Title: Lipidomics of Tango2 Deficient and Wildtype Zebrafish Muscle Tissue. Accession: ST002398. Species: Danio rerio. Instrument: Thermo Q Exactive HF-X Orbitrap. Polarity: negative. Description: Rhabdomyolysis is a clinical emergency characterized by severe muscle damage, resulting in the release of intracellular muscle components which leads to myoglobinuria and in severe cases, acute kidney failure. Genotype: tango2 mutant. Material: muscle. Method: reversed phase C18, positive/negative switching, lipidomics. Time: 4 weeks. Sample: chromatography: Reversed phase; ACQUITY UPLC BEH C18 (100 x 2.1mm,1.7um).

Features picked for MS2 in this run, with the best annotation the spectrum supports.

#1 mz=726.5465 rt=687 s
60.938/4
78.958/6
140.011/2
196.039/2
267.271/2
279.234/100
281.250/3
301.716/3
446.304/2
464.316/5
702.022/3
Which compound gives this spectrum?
Assigned ions: 464.316 C23H47NO6P-, 279.234 C18H31O2-. C41H77NO7P-; most likely C41H78NO7P as [M-H]-. No structure assigned. Class: Glycerophospholipids.

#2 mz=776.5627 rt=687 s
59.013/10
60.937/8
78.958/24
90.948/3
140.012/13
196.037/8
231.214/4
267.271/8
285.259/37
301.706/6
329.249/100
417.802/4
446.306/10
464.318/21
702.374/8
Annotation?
Fragments: 464.318 C23H47NO6P-, 329.249 C22H33O2-, 285.259 C21H33-. C45H79NO7P-; most likely C45H80NO7P as [M-H]-. No structure assigned. Class: Glycerophospholipids.

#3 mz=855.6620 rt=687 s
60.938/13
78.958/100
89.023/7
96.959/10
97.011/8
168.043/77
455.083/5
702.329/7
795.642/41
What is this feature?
SM 42:3;O2, C47H91N2O6P, [M+HCOO]-; sphingomyelin by its class-specific fragments.

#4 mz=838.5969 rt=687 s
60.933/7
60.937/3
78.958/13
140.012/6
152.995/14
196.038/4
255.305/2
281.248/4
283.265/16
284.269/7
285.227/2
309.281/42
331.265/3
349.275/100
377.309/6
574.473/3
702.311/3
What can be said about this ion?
Composition C45H86NNaO9P-; not identified further. This ion alone may not settle the call.

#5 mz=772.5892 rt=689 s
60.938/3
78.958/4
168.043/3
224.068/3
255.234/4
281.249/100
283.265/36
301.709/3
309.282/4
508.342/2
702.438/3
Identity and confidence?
Assigned ions: 309.282 C20H37O2-, 283.265 C18H35O2-, 281.249 C18H33O2-, 255.234 C16H31O2-. C43H83NO8P-; most likely C43H84NO8P as [M-H]-. No structure assigned. Class: Glycerophospholipids.
Ranked candidates for C43H84NO8P [M-H]-: PE-NMe2(18:1(11Z)/18:0), CCCCCCC=CCCCCCCCCCC(=O)OCC(COP(=O)(O)OCCN(C)C)OC(=O)CCCCCCCCCCCCCCCCC (7%); CCCCCCCCC=CCCCCCCCC(=O)OC(COC(=O)CCCCCCCCCCCCCCCCC)COP(=O)([O-])OC[N+](C)(C)C (4%); other (89%)

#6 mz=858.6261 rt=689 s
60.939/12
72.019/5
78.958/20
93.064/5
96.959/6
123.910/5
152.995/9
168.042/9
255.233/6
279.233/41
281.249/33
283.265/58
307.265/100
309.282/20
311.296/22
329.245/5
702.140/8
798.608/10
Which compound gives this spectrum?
Main product ions: 307.265 C20H35O2-, 283.265 C18H35O2-, 281.249 C18H33O2-, 279.233 C18H31O2-. phosphatidylcholine; PC 38:2; C46H88NO8P; [M+HCOO]-.

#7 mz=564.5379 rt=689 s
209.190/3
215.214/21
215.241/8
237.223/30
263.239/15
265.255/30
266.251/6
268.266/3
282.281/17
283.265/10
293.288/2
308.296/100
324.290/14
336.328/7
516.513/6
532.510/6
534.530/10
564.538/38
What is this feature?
Fragment formulas: 308.296 C20H38NO-, 265.255 C18H33O-, 237.223 C16H29O-. Lipid Cer 36:1;O2 (C36H71NO3, [M-H]-), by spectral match. (ceramide)

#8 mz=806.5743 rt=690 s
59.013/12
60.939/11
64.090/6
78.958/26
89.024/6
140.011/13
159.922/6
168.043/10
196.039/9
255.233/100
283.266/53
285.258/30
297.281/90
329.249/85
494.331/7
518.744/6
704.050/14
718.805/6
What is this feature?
Assigned ions: 329.249 C22H33O2-, 297.281 C19H37O2-, 283.266 C18H35O2-, 255.233 C16H31O2-. PE 19:0_22:5, C46H82NO8P, [M-H]-; phosphatidylethanolamine by its class-specific fragments.

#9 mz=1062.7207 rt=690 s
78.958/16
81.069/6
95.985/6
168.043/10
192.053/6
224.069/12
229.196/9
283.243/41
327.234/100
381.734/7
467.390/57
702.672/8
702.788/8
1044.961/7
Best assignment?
Fragments: 283.243 C21H31-, 192.053 C6H10NO6-. Lipid PC 54:12 (C62H100NO8P, [M+HCOO]-); chains and positions are not fixed.

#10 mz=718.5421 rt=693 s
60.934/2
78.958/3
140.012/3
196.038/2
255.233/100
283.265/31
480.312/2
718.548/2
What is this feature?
Fragments: 283.265 C18H35O2-, 255.233 C16H31O2-. [M-H]- of PE 16:0_18:0, C39H78NO8P (rule-based lipid annotation). Branching and the place of the chain on the backbone are not determined.

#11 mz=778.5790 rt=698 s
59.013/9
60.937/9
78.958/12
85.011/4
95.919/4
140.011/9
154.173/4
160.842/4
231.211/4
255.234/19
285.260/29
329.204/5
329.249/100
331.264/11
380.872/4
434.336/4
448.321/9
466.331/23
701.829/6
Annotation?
Assigned ions: 329.249 C22H33O2-, 285.260 C21H33-. C45H81NO7P-; most likely C45H82NO7P as [M-H]-. No structure assigned. Class: Glycerophospholipids.

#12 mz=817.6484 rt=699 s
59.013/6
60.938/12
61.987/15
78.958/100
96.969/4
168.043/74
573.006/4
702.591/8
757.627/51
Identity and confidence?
Lipid: SM 39:1;O2 (C44H89N2O6P, [M+HCOO]-).

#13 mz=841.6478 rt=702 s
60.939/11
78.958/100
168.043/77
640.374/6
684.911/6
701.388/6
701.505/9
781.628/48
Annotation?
Level 4: C47H90N2O8P-.

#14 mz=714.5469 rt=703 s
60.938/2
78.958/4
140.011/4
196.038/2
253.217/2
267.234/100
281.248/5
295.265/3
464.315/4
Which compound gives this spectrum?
Assigned ions: 464.315 C23H47NO6P-, 281.248 C18H33O2-, 267.234 C17H31O2-. C40H77NO7P-; most likely C40H78NO7P as [M-H]-. No structure assigned. Class: Glycerophospholipids.

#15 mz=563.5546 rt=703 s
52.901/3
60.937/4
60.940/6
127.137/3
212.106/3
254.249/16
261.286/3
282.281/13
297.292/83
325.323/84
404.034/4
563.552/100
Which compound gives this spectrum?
C36H71N2O2-; most likely C36H72N2O2 as [M-H]-. No structure assigned.
Ranked candidates for C36H72N2O2 [M-H]-: N-[2-(hexadecanoylamino)ethyl]octadecanamide, CCCCCCCCCCCCCCCCCC(=O)NCCNC(=O)CCCCCCCCCCCCCCC (46%); other (54%)

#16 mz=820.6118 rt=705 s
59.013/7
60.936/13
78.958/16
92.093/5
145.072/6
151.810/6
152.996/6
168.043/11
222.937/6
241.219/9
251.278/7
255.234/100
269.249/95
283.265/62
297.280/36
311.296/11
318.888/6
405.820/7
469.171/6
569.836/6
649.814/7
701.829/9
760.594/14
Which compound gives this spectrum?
Assigned ions: 311.296 C20H39O2-, 297.280 C19H37O2-, 283.265 C18H35O2-, 269.249 C17H33O2-, 255.234 C16H31O2-, 168.043 C4H11NO4P-. Lipid: PC 35:0 (C43H86NO8P, [M+HCOO]-). Only the total of carbons and double bonds is known.

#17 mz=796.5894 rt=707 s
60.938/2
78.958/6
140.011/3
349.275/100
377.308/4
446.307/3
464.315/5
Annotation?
Peaks explained: 464.315 C23H47NO6P-, 349.275 C22H37O3-. C45H83NO8P-; most likely C45H84NO8P as [M-H]-. No structure assigned. Class: Glycerophospholipids.
Ranked candidates for C45H84NO8P [M-H]-: CCCCCCCCCCCCCCCCC=COC(COC(=O)CCCCCCCCCCc1oc(CCCCC)c(C)c1C)COP(=O)(O)OCCN (in silico) (9%); CCCCCCCCCCCCCCCCC=COCC(COP(=O)(O)OCCN)OC(=O)CCCCCCCCCCc1oc(CCCCC)c(C)c1C (in silico) (4%); other (87%)

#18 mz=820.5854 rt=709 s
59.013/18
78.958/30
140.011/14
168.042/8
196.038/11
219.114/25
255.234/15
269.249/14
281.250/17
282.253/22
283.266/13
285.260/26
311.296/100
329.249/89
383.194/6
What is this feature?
Peaks explained: 329.249 C22H33O2-, 311.296 C20H39O2-. phosphatidylethanolamine; PE 20:0_22:5; C47H84NO8P; [M-H]-. Double-bond positions are not determined.

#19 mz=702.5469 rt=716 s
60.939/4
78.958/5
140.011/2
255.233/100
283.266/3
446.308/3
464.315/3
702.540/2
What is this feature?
Composition C39H77NO7P-; not identified further. Class: Glycerophospholipids.

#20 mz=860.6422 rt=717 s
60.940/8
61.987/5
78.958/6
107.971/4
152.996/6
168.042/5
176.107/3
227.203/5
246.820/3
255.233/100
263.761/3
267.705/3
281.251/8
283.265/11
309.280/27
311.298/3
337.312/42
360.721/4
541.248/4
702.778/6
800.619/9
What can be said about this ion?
PC 16:0_22:1, C46H90NO8P, [M+HCOO]-; phosphatidylcholine by its class-specific fragments. Double-bond positions are not determined.

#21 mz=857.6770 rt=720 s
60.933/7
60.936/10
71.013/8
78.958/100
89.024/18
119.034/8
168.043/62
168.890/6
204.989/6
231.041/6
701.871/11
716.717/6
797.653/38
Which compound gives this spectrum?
Level 3: SM 42:2;O2 | C47H93N2O6P | [M+HCOO]-. Sum composition; the individual chains are not resolved.

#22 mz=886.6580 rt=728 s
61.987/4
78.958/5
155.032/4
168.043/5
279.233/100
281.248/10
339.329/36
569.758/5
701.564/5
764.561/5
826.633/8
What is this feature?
Fragment formulas: 339.329 C22H43O2-, 279.233 C18H31O2-. Head-group and chain ions give phosphatidylcholine: PC 18:2_22:0, C48H92NO8P, [M+HCOO]-. Chain lengths come from the fragments; sn-positions and double-bond positions are open.
